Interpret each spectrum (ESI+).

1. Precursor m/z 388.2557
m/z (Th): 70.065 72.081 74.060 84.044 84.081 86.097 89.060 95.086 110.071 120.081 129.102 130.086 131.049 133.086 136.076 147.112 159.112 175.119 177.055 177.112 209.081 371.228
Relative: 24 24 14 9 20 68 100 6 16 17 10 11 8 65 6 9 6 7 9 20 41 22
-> Composition C16H38NO9+; not identified further. Estimated probability 0.99. Elutes at 120 s.
Peak formulas, by exact mass: 89.060 C4H9O2+; 95.086 C7H11+; 131.049 C9H7O+; 133.086 C6H13O3+; 177.055 C10H9O3+; 177.112 C8H17O4+; 209.081 C11H13O4+; 371.228 C16H35O9+ (NH3 lost)

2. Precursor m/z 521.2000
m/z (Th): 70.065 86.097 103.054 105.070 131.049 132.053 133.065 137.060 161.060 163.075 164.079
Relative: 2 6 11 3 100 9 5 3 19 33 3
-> Composition C26H33O11+; not identified further. Estimated probability 1.00. Elutes at 122 s.
Peak formulas, by exact mass: 103.054 C8H7+; 131.049 C9H7O+; 133.065 C9H9O+; 161.060 C10H9O2+; 163.075 C10H11O2+

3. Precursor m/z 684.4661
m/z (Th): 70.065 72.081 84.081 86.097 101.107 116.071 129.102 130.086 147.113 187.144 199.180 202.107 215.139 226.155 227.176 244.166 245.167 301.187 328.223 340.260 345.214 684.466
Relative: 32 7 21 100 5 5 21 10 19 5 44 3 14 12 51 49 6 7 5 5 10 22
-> Composition C33H62N7O8+; not identified further. Class: Polypeptides. Estimated probability 0.96. Elutes at 123 s.
Peak formulas, by exact mass: 70.065 C4H8N+; 72.081 C4H10N+; 84.081 C5H10N+; 86.097 C5H12N+; 101.107 C5H13N2+; 116.071 C5H10NO2+; 129.102 C6H13N2O+; 130.086 C6H12NO2+; 147.113 C6H15N2O2+; 187.144 C9H19N2O2+; 199.180 C11H23N2O+; 215.139 C10H19N2O3+; 226.155 C11H20N3O2+; 227.176 C12H23N2O2+; 244.166 C11H22N3O3+; 301.187 C13H25N4O4+; 340.260 C18H34N3O3+; 345.214 C15H29N4O5+; 684.466 C33H62N7O8+ (precursor)

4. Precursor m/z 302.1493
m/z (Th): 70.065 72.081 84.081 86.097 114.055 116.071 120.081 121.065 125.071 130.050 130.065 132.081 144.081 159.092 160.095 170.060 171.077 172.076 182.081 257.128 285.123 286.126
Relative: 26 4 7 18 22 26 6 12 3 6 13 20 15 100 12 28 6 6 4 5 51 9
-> [M+H]+ of C16H19N3O3: trp-pro, NC(Cc1c[nH]c2ccccc12)C(=O)N1CCCC1C(=O)O, or an isomer much like it. Class: Carboxylic acids and derivatives. Estimated probability 0.91. Elutes at 123 s.
Peak formulas, by exact mass: 70.065 C4H8N+; 84.081 C5H10N+; 86.097 C5H12N+; 114.055 C5H8NO2+; 116.071 C5H10NO2+; 120.081 C8H10N+; 121.065 C8H9O+; 130.050 C5H8NO3+; 130.065 C9H8N+; 132.081 C9H10N+; 144.081 C10H10N+; 159.092 C10H11N2+; 170.060 C11H8NO+; 171.077 C7H11N2O3+; 172.076 C11H10NO+; 182.081 C9H12NO3+; 257.128 C15H17N2O2+ (CH3NO lost); 285.123 C16H17N2O3+ (NH3 lost)
Possible structures for C16H19N3O3 [M+H]+ (probability): trp-pro, NC(Cc1c[nH]c2ccccc12)C(=O)N1CCCC1C(=O)O: 0.91; not listed: 0.09

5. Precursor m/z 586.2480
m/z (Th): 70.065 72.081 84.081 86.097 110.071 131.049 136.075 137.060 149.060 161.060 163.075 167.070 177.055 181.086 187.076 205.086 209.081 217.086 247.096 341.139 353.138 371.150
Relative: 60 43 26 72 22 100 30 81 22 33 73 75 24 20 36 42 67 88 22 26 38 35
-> Composition C27H40NO13+; not identified further. Estimated probability 1.00. Elutes at 123 s.
Peak formulas, by exact mass: 131.049 C9H7O+; 137.060 C8H9O2+; 149.060 C9H9O2+; 161.060 C10H9O2+; 163.075 C10H11O2+; 167.070 C9H11O3+; 177.055 C10H9O3+; 181.086 C10H13O3+; 187.076 C12H11O2+; 205.086 C12H13O3+; 209.081 C11H13O4+; 217.086 C13H13O3+; 247.096 C14H15O4+

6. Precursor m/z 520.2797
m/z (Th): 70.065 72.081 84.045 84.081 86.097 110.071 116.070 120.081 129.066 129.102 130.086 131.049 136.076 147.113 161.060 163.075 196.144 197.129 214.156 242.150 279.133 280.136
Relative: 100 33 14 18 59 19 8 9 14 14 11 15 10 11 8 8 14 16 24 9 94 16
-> Composition C25H38N5O7+; not identified further. Estimated probability 0.97. Elutes at 126 s.
Peak formulas, by exact mass: 70.065 C4H8N+; 72.081 C4H10N+; 84.045 C4H6NO+; 84.081 C5H10N+; 86.097 C5H12N+; 110.071 C5H8N3+; 116.070 C5H10NO2+; 120.081 C8H10N+; 129.066 C5H9N2O2+; 129.102 C6H13N2O+; 130.086 C6H12NO2+; 131.049 C9H7O+; 136.076 C8H10NO+; 147.113 C6H15N2O2+; 161.060 C10H9O2+; 163.075 C10H11O2+; 196.144 C10H18N3O+; 197.129 C10H17N2O2+; 214.156 C10H20N3O2+; 242.150 C11H20N3O3+; 279.133 C14H19N2O4+

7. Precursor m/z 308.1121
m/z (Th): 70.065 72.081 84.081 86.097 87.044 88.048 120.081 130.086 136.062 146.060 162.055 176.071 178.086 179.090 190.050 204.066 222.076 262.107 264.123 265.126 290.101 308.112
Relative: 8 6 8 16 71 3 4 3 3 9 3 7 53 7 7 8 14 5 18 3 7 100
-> Composition C15H18NO6+; not identified further. Estimated probability 0.98. Elutes at 127 s.
Peak formulas, by exact mass: 70.065 C4H8N+; 72.081 C4H10N+; 84.081 C5H10N+; 86.097 C5H12N+; 87.044 C4H7O2+; 120.081 C8H10N+; 130.086 C6H12NO2+; 146.060 C9H8NO+; 162.055 C9H8NO2+; 176.071 C10H10NO2+; 178.086 C10H12NO2+; 190.050 C10H8NO3+; 204.066 C11H10NO3+; 222.076 C11H12NO4+ (C4H6O2 lost); 262.107 C14H16NO4+ (CH2O2 lost); 264.123 C14H18NO4+ (CO2 lost); 290.101 C15H16NO5+ (H2O lost); 308.112 C15H18NO6+ (precursor)

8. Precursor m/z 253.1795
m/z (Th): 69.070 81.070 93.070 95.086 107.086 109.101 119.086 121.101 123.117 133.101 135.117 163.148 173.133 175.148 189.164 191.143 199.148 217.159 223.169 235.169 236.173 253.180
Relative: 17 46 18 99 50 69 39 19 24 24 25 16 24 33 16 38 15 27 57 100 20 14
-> C15H25O3+; most likely C15H24O3 as [M+H]+. No structure assigned. Estimated probability 0.88. Elutes at 129 s.
Peak formulas, by exact mass: 69.070 C5H9+; 81.070 C6H9+; 93.070 C7H9+; 95.086 C7H11+; 107.086 C8H11+; 109.101 C8H13+; 119.086 C9H11+; 121.101 C9H13+; 123.117 C9H15+; 133.101 C10H13+; 135.117 C10H15+; 163.148 C12H19+ (C3H6O3 lost); 173.133 C13H17+ (C2H8O3 lost); 175.148 C13H19+ (C2H6O3 lost); 189.164 C14H21+ (CH2O2 + H2O lost); 191.143 C13H19O+ (C2H6O2 lost); 199.148 C15H19+ (3 H2O lost); 217.159 C15H21O+ (2 H2O lost); 223.169 C14H23O2+ (CH2O lost); 235.169 C15H23O2+ (H2O lost); 253.180 C15H25O3+ (precursor)

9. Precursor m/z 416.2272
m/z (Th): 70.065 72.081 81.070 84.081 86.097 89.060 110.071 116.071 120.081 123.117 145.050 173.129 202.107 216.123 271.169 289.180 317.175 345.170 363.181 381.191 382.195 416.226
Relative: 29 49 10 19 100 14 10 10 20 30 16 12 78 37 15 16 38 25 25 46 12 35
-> Composition C20H34NO8+; not identified further. Estimated probability 0.92. Elutes at 130 s.
Peak formulas, by exact mass: 81.070 C6H9+; 89.060 C4H9O2+; 123.117 C9H15+; 145.050 C6H9O4+; 202.107 C9H16NO4+; 216.123 C10H18NO4+; 271.169 C18H23O2+; 289.180 C18H25O3+; 317.175 C19H25O4+ (CH9NO4 lost); 345.170 C20H25O5+ (H9NO3 lost); 363.181 C20H27O6+ (2 H2O + NH3 lost); 381.191 C20H29O7+ (H2O + NH3 lost); 416.226 C20H34NO8+ (precursor)

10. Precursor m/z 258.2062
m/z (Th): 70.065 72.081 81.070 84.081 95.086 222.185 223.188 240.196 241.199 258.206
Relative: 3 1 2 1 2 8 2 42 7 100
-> C14H28NO3+; most likely C14H27NO3 as [M+H]+. No structure assigned. Estimated probability 0.95. Elutes at 130 s.
Peak formulas, by exact mass: 70.065 C4H8N+; 95.086 C7H11+; 222.185 C14H24NO+ (2 H2O lost); 240.196 C14H26NO2+ (H2O lost); 258.206 C14H28NO3+ (precursor)
Possible structures for C14H27NO3 [M+H]+ (probability): CC1NC(CCCCCCCC(=O)O)CCC1O: 0.21; not listed: 0.79

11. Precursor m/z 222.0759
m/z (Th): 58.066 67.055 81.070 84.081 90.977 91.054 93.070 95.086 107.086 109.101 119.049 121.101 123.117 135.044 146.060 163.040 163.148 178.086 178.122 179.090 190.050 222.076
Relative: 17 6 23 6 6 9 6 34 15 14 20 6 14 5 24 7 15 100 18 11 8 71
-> Composition C11H12NO4+; not identified further. Estimated probability 0.91. Elutes at 131 s.
Peak formulas, by exact mass: 58.066 C3H8N+; 67.055 C5H7+; 81.070 C6H9+; 91.054 C7H7+; 93.070 C7H9+; 107.086 C8H11+; 119.049 C8H7O+; 135.044 C8H7O2+ (C3H5NO2 lost); 146.060 C9H8NO+ (C2H4O3 lost); 163.040 C9H7O3+ (C2H5NO lost); 178.086 C10H12NO2+ (CO2 lost); 190.050 C10H8NO3+ (CH4O lost); 222.076 C11H12NO4+ (precursor)

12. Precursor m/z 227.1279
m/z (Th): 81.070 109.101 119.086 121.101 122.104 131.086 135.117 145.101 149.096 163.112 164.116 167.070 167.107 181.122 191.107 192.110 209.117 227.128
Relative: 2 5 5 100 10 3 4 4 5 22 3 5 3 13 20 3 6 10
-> Composition C12H19O4+; not identified further. Estimated probability 1.00. Elutes at 134 s.
Peak formulas, by exact mass: 109.101 C8H13+; 119.086 C9H11+; 121.101 C9H13+; 135.117 C10H15+ (C2H4O4 lost); 149.096 C10H13O+ (C2H6O3 lost); 163.112 C11H15O+ (CH2O2 + H2O lost); 167.070 C9H11O3+ (C3H8O lost); 181.122 C11H17O2+ (CH2O2 lost); 191.107 C12H15O2+ (2 H2O lost); 209.117 C12H17O3+ (H2O lost); 227.128 C12H19O4+ (precursor)

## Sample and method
Organism or sample type: Mus musculus
MS platform: Q Exactive
Preparation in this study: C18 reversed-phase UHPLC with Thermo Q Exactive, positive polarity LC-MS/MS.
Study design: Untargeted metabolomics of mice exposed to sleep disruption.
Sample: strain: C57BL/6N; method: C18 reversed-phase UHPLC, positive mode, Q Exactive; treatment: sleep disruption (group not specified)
Data set: ONR MouseStudy
